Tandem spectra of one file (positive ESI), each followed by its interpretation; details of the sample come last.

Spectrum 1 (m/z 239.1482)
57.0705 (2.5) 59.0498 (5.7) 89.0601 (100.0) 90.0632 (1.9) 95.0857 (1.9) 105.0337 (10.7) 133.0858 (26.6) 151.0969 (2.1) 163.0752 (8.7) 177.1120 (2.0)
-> Composition C10H23O6+; not identified further. Class: Organooxygen compounds. Confidence 1.00. Retention time: 5.3 min.
Peak assignments: m/z 59.0498 C3H7O+; m/z 89.0601 C4H9O2+; m/z 105.0337 C7H5O+; m/z 133.0858 C6H13O3+

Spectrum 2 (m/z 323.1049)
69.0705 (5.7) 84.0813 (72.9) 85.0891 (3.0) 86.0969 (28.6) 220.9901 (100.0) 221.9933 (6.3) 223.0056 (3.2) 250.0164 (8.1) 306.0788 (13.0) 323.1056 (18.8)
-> Likely formula C15H18N2O4S ([M+H]+, ion C15H19N2O4S+). Confidence 0.71. Retention time: 4.5 min.
Peak assignments: m/z 69.0705 C5H9+; m/z 84.0813 C5H10N+; m/z 86.0969 C5H12N+; m/z 250.0164 C11H8NO4S+ (C4H11N lost); m/z 306.0788 C15H16NO4S+ (NH3 lost); m/z 323.1056 precursor

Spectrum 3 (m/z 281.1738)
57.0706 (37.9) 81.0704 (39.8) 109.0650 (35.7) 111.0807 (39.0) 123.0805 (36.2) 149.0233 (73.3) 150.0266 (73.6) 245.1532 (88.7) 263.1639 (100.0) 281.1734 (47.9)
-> Composition C16H25O4+; not identified further. Confidence 1.00. Retention time: 1.7 min.
Peak assignments: m/z 57.0706 C4H9+; m/z 81.0704 C6H9+; m/z 109.0650 C7H9O+; m/z 111.0807 C7H11O+; m/z 123.0805 C8H11O+; m/z 149.0233 C8H5O3+; m/z 245.1532 C16H21O2+ (2 H2O lost); m/z 263.1639 C16H23O3+ (H2O lost); m/z 281.1734 precursor

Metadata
Source given for the study: environmental samples
Method: carboxylic derivatization
Dataset: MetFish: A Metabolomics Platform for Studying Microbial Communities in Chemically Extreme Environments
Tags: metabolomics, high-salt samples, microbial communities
